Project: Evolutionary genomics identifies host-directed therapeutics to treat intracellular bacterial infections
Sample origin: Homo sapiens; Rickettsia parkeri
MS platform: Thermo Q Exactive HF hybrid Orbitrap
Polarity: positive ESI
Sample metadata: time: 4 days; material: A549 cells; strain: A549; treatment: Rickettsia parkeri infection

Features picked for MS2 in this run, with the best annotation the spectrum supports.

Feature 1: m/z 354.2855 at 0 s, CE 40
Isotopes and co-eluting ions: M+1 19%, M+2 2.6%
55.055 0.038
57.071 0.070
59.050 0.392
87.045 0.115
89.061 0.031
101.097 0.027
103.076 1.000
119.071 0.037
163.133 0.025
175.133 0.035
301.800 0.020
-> Likely formula C17H36O6 ([M+NH4]+, ion C17H40NO6+). (p = 0.95).
Ranked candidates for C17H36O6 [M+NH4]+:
CCCCOCCOCCOCOCCOCCOCCCC: 0.38
something else: 0.62

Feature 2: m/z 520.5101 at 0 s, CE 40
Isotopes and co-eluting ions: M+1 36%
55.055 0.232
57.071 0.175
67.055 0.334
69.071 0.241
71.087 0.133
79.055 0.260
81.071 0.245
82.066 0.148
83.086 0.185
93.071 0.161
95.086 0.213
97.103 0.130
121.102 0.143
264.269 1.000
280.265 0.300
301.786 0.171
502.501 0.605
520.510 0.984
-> [M+H-H2O]+ of Cer 18:1;O2/16:0, C34H67NO3 (rule-based lipid annotation).

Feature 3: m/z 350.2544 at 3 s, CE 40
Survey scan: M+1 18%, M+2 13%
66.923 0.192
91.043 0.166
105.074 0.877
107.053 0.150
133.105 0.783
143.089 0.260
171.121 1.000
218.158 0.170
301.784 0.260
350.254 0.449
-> No annotation.

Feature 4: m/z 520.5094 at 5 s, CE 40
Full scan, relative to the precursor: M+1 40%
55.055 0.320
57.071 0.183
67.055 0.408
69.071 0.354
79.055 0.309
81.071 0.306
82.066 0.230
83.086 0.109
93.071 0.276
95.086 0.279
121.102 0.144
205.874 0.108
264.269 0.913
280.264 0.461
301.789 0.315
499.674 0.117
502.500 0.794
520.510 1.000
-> [M+H-H2O]+ of Cer 18:1;O2/16:0, C34H67NO3 (rule-based lipid annotation). Double-bond positions are not determined.

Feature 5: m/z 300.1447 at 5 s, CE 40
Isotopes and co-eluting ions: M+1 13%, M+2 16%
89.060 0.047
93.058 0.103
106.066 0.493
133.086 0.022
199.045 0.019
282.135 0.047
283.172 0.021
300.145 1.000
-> Formula only (level 4): C14H21NO6, [M+H]+.

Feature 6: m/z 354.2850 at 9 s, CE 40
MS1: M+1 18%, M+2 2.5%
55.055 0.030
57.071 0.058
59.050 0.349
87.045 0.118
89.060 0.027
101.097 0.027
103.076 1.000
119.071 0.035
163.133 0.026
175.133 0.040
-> Likely formula C17H36O6 ([M+NH4]+, ion C17H40NO6+). (p = 0.95).
Ranked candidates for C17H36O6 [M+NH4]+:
CCCCOCCOCCOCOCCOCCOCCCC: 0.38
something else: 0.62

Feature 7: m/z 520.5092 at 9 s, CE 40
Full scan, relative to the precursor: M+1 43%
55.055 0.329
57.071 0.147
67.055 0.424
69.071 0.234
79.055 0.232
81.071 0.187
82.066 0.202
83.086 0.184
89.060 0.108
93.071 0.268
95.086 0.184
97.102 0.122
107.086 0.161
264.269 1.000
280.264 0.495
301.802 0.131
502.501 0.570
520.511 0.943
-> Cer 18:1;O2/16:0, C34H67NO3, [M+H-H2O]+; ceramide by its class-specific fragments. Double-bond positions are not determined.

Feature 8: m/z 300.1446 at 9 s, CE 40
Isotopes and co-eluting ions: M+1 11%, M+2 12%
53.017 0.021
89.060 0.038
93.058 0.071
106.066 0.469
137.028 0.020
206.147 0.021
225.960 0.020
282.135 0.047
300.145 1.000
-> Ion C14H22NO6+; neutral C14H21NO6, RDBE 5; structure open.

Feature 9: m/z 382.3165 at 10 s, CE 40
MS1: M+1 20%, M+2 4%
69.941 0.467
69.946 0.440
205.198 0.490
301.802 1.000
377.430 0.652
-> Unassigned.

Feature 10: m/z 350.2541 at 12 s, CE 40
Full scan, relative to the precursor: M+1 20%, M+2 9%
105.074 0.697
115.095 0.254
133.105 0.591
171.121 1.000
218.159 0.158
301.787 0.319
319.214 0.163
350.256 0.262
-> Unknown.

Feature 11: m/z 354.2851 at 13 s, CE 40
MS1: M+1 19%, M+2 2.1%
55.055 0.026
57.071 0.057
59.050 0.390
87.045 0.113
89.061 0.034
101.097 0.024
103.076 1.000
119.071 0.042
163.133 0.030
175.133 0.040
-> Likely formula C17H36O6 ([M+NH4]+, ion C17H40NO6+). Likely class: Organooxygen compounds. (p = 0.95).
Ranked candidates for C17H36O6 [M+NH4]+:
CCCCOCCOCCOCOCCOCCOCCCC: 0.38
something else: 0.62

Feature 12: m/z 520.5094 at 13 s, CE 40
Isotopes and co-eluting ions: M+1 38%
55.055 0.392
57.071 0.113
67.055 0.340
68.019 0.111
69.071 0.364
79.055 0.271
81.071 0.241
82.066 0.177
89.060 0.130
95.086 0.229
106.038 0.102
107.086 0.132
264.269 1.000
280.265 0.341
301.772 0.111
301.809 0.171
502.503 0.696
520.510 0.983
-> Lipid: Cer 18:1;O2/16:0 (C34H67NO3, [M+H-H2O]+). Double-bond positions are not determined.

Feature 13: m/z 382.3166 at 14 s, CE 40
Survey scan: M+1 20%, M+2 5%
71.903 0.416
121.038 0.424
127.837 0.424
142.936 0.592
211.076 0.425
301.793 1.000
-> Unknown.

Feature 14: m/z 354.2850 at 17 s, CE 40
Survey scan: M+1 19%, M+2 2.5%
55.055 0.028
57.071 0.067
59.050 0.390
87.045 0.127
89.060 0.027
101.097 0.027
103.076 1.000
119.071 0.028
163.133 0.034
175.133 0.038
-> Likely formula C17H36O6 ([M+NH4]+, ion C17H40NO6+). (p = 0.95).
Ranked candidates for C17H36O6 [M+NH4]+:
CCCCOCCOCCOCOCCOCCOCCCC: 0.38
something else: 0.62

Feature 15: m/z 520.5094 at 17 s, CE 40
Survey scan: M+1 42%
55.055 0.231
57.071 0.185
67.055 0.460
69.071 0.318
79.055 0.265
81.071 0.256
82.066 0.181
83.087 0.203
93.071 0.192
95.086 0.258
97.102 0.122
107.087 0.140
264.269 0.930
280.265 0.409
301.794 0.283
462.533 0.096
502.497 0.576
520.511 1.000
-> Head-group and chain ions give ceramide: Cer 18:1;O2/16:0, C34H67NO3, [M+H-H2O]+. Double-bond positions are not determined.

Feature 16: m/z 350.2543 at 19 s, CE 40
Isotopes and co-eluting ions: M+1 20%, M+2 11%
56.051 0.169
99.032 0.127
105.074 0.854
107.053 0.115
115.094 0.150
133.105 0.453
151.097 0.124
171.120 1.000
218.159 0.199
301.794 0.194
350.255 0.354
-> No confident match or formula.

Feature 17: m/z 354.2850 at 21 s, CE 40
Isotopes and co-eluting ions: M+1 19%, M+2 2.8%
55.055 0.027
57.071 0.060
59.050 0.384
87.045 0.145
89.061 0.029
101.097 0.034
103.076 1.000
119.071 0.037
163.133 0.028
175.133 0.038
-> Likely formula C17H36O6 ([M+NH4]+, ion C17H40NO6+). (p = 0.95).
Ranked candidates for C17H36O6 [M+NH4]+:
CCCCOCCOCCOCOCCOCCOCCCC: 0.38
something else: 0.62

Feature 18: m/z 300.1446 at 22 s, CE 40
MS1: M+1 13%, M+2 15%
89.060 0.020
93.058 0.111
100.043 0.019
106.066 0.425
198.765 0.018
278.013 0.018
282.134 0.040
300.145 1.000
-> Formula only (level 4): C14H21NO6, [M+H]+.

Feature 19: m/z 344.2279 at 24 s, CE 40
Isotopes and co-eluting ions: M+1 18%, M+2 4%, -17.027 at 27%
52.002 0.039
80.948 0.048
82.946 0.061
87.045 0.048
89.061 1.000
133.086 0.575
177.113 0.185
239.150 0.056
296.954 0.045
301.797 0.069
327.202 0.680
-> Best structure, with high confidence: heptaethylene glycol, OCCOCCOCCOCCOCCOCCOCCO (C14H30O8, [M+NH4]+). Likely class: Organooxygen compounds. (p = 0.95).
Ranked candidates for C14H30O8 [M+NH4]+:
heptaethylene glycol, OCCOCCOCCOCCOCCOCCOCCO: 0.95
something else: 0.05

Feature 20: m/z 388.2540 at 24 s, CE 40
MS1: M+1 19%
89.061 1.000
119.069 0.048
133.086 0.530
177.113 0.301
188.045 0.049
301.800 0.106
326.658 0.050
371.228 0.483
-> Best structure, with high confidence: Octaethylene glycol, OCCOCCOCCOCCOCCOCCOCCOCCO (C16H34O9, [M+NH4]+). Likely class: Organooxygen compounds. (p = 0.90).
Ranked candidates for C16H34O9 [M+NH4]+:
Octaethylene glycol, OCCOCCOCCOCCOCCOCCOCCOCCO: 0.90
something else: 0.10

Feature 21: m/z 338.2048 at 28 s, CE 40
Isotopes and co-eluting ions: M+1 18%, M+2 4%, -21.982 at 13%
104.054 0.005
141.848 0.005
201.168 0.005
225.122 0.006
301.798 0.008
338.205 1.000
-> No annotation.

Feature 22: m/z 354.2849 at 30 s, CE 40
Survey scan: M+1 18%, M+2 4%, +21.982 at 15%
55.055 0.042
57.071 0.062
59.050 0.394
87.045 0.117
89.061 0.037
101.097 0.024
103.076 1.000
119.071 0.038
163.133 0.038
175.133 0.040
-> Likely formula C17H36O6 ([M+NH4]+, ion C17H40NO6+). (p = 0.95).
Ranked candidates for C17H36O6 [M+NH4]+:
CCCCOCCOCCOCOCCOCCOCCCC: 0.38
something else: 0.62

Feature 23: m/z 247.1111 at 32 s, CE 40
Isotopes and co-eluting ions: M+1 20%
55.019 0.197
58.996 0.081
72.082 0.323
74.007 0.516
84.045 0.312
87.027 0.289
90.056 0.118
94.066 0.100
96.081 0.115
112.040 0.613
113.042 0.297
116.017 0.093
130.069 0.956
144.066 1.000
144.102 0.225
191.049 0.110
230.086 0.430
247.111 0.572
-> Unassigned.

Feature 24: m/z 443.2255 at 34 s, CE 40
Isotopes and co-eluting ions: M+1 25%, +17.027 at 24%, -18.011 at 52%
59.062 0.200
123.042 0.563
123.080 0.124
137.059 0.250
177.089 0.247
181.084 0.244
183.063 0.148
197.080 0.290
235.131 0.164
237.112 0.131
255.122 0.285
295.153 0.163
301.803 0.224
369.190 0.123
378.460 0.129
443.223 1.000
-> Unknown.

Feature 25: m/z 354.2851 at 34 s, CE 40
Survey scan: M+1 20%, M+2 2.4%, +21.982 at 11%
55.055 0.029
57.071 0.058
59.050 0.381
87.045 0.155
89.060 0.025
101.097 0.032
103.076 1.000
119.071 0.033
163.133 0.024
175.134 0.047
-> Likely formula C17H36O6 ([M+NH4]+, ion C17H40NO6+). (p = 0.95).
Ranked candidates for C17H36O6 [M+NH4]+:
CCCCOCCOCCOCOCCOCCOCCCC: 0.38
something else: 0.62

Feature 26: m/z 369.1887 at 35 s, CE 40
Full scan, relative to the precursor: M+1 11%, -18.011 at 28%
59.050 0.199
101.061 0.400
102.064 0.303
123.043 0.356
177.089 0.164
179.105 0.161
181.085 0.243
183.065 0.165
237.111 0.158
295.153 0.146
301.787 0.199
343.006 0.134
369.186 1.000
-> Unassigned.

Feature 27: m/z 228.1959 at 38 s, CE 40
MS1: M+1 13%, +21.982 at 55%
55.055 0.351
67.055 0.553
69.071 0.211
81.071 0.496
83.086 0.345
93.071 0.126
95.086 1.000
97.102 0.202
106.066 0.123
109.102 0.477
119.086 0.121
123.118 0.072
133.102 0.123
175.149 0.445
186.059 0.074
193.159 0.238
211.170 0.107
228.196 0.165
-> Composition C13H26NO2+; not identified further. (p = 1.00)

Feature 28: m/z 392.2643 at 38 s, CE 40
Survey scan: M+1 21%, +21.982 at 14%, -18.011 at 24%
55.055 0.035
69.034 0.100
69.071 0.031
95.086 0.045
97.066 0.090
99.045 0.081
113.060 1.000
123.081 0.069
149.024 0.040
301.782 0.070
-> Composition C19H38NO7+; not identified further. (p = 0.95)

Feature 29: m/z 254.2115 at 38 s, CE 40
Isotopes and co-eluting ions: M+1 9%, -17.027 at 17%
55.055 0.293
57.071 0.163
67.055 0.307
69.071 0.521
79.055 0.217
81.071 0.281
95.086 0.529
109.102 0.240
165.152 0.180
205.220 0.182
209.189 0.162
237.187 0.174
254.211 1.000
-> Not annotated.
